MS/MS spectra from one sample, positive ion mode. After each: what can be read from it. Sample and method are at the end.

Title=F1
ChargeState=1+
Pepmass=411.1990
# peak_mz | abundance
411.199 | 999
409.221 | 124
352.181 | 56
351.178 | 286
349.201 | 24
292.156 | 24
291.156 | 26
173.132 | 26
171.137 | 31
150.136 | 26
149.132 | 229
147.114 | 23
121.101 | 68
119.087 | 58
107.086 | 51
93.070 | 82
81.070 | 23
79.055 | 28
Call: Ion C19H32NaO8+, likely [M+Na]+ of C19H32O8; structure open. Likely class: Carboxylic acids and derivatives. tR 232 s.
Assigned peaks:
- m/z 411.199 C19H32NaO8+ (precursor)
- m/z 351.178 C17H28NaO6+ (C2H4O2 lost)
- m/z 349.201 C18H30NaO5+ (CH2O3 lost)
- m/z 173.132 C13H17+
- m/z 149.132 C11H17+
- m/z 121.101 C9H13+
- m/z 107.086 C8H11+
- m/z 93.070 C7H9+
- m/z 81.070 C6H9+
- m/z 79.055 C6H7+

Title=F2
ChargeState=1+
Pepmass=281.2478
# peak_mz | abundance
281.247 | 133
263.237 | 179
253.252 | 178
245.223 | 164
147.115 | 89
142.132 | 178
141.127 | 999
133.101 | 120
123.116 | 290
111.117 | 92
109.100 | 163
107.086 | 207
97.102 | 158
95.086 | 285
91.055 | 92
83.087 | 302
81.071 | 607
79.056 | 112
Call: Ion formula C18H33O2+; adduct and structure open. tR 330 s.
Assigned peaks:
- m/z 281.247 C18H33O2+ (precursor)
- m/z 263.237 C18H31O+ (H2O lost)
- m/z 253.252 C17H33O+ (CO lost)
- m/z 141.127 C9H17O+ (C9H16O lost)
- m/z 133.101 C10H13+ (C8H20O2 lost)
- m/z 111.117 C8H15+ (C10H18O2 lost)
- m/z 109.100 C8H13+ (C10H20O2 lost)
- m/z 107.086 C8H11+ (C10H22O2 lost)
- m/z 97.102 C7H13+ (C11H20O2 lost)
- m/z 95.086 C7H11+ (C11H22O2 lost)
- m/z 91.055 C7H7+ (C11H26O2 lost)
- m/z 83.087 C6H11+ (C12H22O2 lost)

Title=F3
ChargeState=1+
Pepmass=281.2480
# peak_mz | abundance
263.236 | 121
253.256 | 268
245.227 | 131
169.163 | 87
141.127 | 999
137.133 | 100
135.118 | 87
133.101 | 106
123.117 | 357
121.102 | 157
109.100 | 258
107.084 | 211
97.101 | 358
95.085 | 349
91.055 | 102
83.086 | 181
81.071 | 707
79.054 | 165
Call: Ion formula C18H33O2+; adduct and structure open. tR 331 s.
Assigned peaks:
- m/z 245.227 C18H29+ (2 H2O lost)
- m/z 141.127 C9H17O+ (C9H16O lost)
- m/z 137.133 C10H17+ (C8H16O2 lost)
- m/z 135.118 C10H15+ (C8H18O2 lost)
- m/z 133.101 C10H13+ (C8H20O2 lost)
- m/z 123.117 C9H15+ (C9H18O2 lost)
- m/z 121.102 C9H13+ (C9H20O2 lost)
- m/z 109.100 C8H13+ (C10H20O2 lost)
- m/z 97.101 C7H13+ (C11H20O2 lost)
- m/z 95.085 C7H11+ (C11H22O2 lost)
- m/z 91.055 C7H7+ (C11H26O2 lost)
- m/z 83.086 C6H11+ (C12H22O2 lost)
- m/z 79.054 C6H7+

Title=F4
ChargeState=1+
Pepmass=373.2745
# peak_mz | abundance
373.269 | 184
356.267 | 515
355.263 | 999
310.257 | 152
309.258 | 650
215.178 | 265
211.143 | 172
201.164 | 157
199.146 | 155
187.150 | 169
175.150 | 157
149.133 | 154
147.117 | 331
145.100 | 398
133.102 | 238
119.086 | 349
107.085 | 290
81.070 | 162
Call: Ion formula C24H37O3+; adduct and structure open. Likely class: Steroids and steroid derivatives. tR 326 s.
Assigned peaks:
- m/z 355.263 C24H35O2+ (H2O lost)
- m/z 309.258 C23H33+ (CH2O2 + H2O lost)
- m/z 201.164 C15H21+ (C9H16O3 lost)
- m/z 149.133 C11H17+
- m/z 147.117 C11H15+
- m/z 133.102 C10H13+
- m/z 119.086 C9H11+
- m/z 107.085 C8H11+
- m/z 81.070 C6H9+
Chance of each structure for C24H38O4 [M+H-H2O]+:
- 3a,7k-chenodeoxy-cholic-acid, CC(CCC(=O)O)C1CCC2C3C(=O)CC4CC(O)CCC4(C)C3CCC12C 10%
- none of these 90%

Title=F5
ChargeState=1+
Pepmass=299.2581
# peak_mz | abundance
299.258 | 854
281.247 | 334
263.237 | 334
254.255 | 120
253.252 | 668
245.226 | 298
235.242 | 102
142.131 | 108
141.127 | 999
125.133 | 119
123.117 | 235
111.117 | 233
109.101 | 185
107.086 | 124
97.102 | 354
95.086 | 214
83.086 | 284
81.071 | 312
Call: Ion formula C18H35O3+; adduct and structure open. Likely class: Fatty Acyls. tR 329 s.
Assigned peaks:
- m/z 299.258 C18H35O3+ (precursor)
- m/z 281.247 C18H33O2+ (H2O lost)
- m/z 263.237 C18H31O+ (2 H2O lost)
- m/z 253.252 C17H33O+ (CH2O2 lost)
- m/z 245.226 C18H29+ (3 H2O lost)
- m/z 235.242 C17H31+ (CH2O2 + H2O lost)
- m/z 141.127 C9H17O+ (C9H18O2 lost)
- m/z 125.133 C9H17+ (C9H18O3 lost)
- m/z 123.117 C9H15+ (C9H20O3 lost)
- m/z 111.117 C8H15+ (C10H20O3 lost)
- m/z 109.101 C8H13+ (C10H22O3 lost)
- m/z 107.086 C8H11+ (C10H24O3 lost)
- m/z 97.102 C7H13+
- m/z 95.086 C7H11+
- m/z 83.086 C6H11+
- m/z 81.071 C6H9+

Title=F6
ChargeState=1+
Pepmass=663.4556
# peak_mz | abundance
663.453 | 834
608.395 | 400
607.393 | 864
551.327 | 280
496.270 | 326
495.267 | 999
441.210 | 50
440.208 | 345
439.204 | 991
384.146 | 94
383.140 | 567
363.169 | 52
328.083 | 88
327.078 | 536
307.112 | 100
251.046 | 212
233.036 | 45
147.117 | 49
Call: Level 2: Tris(2,4-di-tert-butylphenyl)phosphate | C42H63O4P | [M+H]+ | CC(C)(C)c1ccc(OP(=O)(Oc2ccc(C(C)(C)C)cc2C(C)(C)C)Oc2ccc(C(C)(C)C)cc2C(C)(C)C)c(C(C)(C)C)c1. Belongs to Organic phosphoric acids and derivatives. tR 571 s.
Assigned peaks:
- m/z 663.453 C42H64O4P+ (precursor)
- m/z 607.393 C38H56O4P+ (C4H8 lost)
- m/z 551.327 C34H48O4P+ (C8H16 lost)
- m/z 495.267 C30H40O4P+ (C12H24 lost)
- m/z 439.204 C26H32O4P+
- m/z 383.140 C22H24O4P+
- m/z 327.078 C18H16O4P+

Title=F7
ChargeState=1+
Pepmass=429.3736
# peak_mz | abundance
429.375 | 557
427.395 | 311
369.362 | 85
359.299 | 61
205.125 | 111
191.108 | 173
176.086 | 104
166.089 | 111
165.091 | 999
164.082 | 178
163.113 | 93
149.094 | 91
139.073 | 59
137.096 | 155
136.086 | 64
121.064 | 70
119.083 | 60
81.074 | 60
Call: Ion formula C29H49O2+; adduct and structure open. tR 552 s.
Assigned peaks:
- m/z 429.375 C29H49O2+ (precursor)
- m/z 191.108 C12H15O2+
- m/z 165.091 C10H13O2+
- m/z 163.113 C11H15O+
- m/z 137.096 C9H13O+
- m/z 121.064 C8H9O+

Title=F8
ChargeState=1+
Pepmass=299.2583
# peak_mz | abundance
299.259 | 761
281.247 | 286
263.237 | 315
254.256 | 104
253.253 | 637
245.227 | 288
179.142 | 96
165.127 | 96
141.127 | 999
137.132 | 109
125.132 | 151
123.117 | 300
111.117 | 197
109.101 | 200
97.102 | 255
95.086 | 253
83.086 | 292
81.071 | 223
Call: Ion formula C18H35O3+; adduct and structure open. Likely class: Fatty Acyls. tR 327 s.
Assigned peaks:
- m/z 299.259 C18H35O3+ (precursor)
- m/z 281.247 C18H33O2+ (H2O lost)
- m/z 263.237 C18H31O+ (2 H2O lost)
- m/z 253.253 C17H33O+ (CH2O2 lost)
- m/z 245.227 C18H29+ (3 H2O lost)
- m/z 141.127 C9H17O+ (C9H18O2 lost)
- m/z 137.132 C10H17+ (C8H18O3 lost)
- m/z 125.132 C9H17+ (C9H18O3 lost)
- m/z 123.117 C9H15+ (C9H20O3 lost)
- m/z 111.117 C8H15+ (C10H20O3 lost)
- m/z 109.101 C8H13+ (C10H22O3 lost)
- m/z 97.102 C7H13+
- m/z 95.086 C7H11+
- m/z 83.086 C6H11+
- m/z 81.071 C6H9+

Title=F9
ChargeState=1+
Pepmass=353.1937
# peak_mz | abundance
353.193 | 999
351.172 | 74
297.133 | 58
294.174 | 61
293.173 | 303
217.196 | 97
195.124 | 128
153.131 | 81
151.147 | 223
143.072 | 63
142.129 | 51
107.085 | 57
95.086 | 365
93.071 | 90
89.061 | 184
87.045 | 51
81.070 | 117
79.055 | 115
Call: Ion formula C17H30NaO6+; adduct and structure open. tR 269 s.
Assigned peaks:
- m/z 353.193 C17H30NaO6+ (precursor)
- m/z 293.173 C15H26NaO4+ (C2H4O2 lost)
- m/z 217.196 C16H25+ (CH5NaO6 lost)
- m/z 195.124 C8H19O5+ (C9H11NaO lost)
- m/z 107.085 C8H11+
- m/z 95.086 C7H11+
- m/z 93.071 C7H9+
- m/z 81.070 C6H9+
- m/z 79.055 C6H7+

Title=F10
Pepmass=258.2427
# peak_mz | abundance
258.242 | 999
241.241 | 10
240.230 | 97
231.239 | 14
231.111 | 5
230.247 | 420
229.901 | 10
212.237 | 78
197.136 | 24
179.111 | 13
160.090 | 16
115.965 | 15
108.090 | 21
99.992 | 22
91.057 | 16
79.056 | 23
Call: Not annotated. tR 279 s.

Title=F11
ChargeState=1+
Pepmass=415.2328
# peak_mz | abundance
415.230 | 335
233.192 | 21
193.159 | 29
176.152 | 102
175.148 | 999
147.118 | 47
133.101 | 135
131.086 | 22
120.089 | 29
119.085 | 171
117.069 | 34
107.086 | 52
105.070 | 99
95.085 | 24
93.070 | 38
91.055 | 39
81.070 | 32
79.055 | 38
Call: Ion C21H35O8+, likely [M+H]+ of C21H34O8; structure open. tR 242 s.
Assigned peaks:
- m/z 415.230 C21H35O8+ (precursor)
- m/z 175.148 C13H19+
- m/z 147.118 C11H15+
- m/z 133.101 C10H13+
- m/z 119.085 C9H11+
- m/z 107.086 C8H11+
- m/z 105.070 C8H9+
Chance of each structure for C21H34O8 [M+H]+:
- CC(=O)OC(C)C=CC1=C(C)CC(OC2OC(CO)C(O)C(O)C2O)CC1(C)C (in silico) 11%
- none of these 89%

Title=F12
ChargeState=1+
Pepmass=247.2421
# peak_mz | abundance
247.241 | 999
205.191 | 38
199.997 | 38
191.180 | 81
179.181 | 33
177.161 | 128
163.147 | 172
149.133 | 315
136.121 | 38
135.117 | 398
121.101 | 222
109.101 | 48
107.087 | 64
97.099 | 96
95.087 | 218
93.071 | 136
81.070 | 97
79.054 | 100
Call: Ion formula C18H31+; adduct and structure open. tR 319 s.
Assigned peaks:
- m/z 247.241 C18H31+ (precursor)
- m/z 191.180 C14H23+ (C4H8 lost)
- m/z 149.133 C11H17+ (C7H14 lost)
- m/z 135.117 C10H15+ (C8H16 lost)
- m/z 121.101 C9H13+ (C9H18 lost)
- m/z 109.101 C8H13+ (C10H18 lost)
- m/z 93.071 C7H9+ (C11H22 lost)
- m/z 81.070 C6H9+ (C12H22 lost)
- m/z 79.054 C6H7+ (C12H24 lost)

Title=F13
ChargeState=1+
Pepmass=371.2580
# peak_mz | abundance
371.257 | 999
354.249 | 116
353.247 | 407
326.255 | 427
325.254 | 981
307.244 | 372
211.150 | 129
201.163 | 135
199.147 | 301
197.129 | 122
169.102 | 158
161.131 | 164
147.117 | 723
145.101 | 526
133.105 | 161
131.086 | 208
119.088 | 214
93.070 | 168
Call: Ion formula C24H35O3+; adduct and structure open. Likely class: Steroids and steroid derivatives. tR 233 s.
Assigned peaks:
- m/z 371.257 C24H35O3+ (precursor)
- m/z 353.247 C24H33O2+ (H2O lost)
- m/z 325.254 C23H33O+ (CH2O2 lost)
- m/z 307.244 C23H31+ (CH2O2 + H2O lost)
- m/z 169.102 C13H13+
- m/z 147.117 C11H15+
- m/z 145.101 C11H13+
- m/z 131.086 C10H11+
- m/z 93.070 C7H9+

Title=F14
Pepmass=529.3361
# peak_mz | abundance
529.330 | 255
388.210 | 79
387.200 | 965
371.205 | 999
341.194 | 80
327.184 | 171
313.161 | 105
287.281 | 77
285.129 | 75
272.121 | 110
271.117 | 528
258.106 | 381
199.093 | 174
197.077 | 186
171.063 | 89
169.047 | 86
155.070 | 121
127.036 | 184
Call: No annotation. tR 356 s.

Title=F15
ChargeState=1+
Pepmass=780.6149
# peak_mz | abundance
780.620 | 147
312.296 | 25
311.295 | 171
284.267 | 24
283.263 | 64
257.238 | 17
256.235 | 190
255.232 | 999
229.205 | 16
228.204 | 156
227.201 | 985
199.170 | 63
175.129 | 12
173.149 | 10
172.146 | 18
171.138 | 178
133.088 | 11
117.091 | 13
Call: Ion C42H86NO11+, likely [M+NH4]+ of C42H82O11; structure open. Likely class: Glycerolipids. tR 515 s.
Assigned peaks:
- m/z 311.295 C20H39O2+
- m/z 283.263 C18H35O2+
- m/z 255.232 C16H31O2+
- m/z 227.201 C14H27O2+
- m/z 199.170 C12H23O2+
- m/z 171.138 C10H19O2+
Chance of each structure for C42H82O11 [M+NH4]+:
- CCCCCCCCCCCCCC(=O)OCCOCCOCCOCCOCCOCCOCCOCCOC(=O)CCCCCCCCCCC (in silico) 21%
- none of these 79%

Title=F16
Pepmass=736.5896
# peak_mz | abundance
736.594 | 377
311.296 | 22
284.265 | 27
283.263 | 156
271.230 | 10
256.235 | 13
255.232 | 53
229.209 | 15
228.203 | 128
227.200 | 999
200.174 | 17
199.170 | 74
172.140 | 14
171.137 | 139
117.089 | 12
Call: No confident match or formula. tR 489 s.

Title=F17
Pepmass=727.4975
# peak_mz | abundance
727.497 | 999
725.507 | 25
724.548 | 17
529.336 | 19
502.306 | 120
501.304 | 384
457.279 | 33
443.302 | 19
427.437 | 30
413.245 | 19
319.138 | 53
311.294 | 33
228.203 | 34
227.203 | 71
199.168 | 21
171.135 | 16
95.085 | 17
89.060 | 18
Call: No annotation. tR 481 s.

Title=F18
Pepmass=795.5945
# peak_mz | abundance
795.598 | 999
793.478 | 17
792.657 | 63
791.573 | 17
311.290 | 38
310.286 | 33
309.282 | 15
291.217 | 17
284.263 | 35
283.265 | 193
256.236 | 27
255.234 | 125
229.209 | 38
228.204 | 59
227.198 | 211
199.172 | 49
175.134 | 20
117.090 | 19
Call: Not annotated. tR 548 s.

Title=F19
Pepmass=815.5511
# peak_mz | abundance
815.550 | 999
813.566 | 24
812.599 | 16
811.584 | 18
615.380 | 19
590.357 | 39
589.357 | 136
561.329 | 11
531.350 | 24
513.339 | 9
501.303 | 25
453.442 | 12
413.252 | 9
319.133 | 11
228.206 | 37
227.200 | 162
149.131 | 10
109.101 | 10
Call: Not annotated. tR 472 s.

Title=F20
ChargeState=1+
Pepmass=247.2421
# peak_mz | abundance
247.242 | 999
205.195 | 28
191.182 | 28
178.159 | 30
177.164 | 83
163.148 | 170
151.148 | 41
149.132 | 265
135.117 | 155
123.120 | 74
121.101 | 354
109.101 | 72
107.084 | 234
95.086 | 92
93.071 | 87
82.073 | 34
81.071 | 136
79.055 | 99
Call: Ion formula C18H31+; adduct and structure open. tR 318 s.
Assigned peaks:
- m/z 247.242 C18H31+ (precursor)
- m/z 205.195 C15H25+ (C3H6 lost)
- m/z 177.164 C13H21+ (C5H10 lost)
- m/z 163.148 C12H19+ (C6H12 lost)
- m/z 151.148 C11H19+ (C7H12 lost)
- m/z 149.132 C11H17+ (C7H14 lost)
- m/z 135.117 C10H15+ (C8H16 lost)
- m/z 121.101 C9H13+ (C9H18 lost)
- m/z 109.101 C8H13+ (C10H18 lost)
- m/z 95.086 C7H11+ (C11H20 lost)
- m/z 81.071 C6H9+ (C12H22 lost)
- m/z 79.055 C6H7+ (C12H24 lost)

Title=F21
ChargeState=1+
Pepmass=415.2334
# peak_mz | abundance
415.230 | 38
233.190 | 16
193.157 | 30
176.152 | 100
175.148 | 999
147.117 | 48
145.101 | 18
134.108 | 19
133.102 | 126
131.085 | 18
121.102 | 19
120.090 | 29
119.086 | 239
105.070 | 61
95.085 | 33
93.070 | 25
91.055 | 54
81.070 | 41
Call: Ion C21H35O8+, likely [M+H]+ of C21H34O8; structure open. tR 241 s.
Assigned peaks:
- m/z 415.230 C21H35O8+ (precursor)
- m/z 175.148 C13H19+
- m/z 147.117 C11H15+
- m/z 133.102 C10H13+
- m/z 119.086 C9H11+
- m/z 105.070 C8H9+
- m/z 91.055 C7H7+
- m/z 81.070 C6H9+
Chance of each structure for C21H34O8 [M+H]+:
- CC(=O)OC(C)C=CC1=C(C)CC(OC2OC(CO)C(O)C(O)C2O)CC1(C)C (in silico) 11%
- none of these 89%

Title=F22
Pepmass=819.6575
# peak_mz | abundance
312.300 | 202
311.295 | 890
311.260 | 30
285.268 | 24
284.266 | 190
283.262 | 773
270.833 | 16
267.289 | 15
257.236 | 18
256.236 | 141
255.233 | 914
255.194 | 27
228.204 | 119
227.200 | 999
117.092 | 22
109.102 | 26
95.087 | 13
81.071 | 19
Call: No confident match or formula. tR 565 s.

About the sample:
Source: Homo sapiens
MS platform: maXis
Extract: 90% ethanol-water
Material: feces (swab extract)
Title: AMG Veg 500 09222016
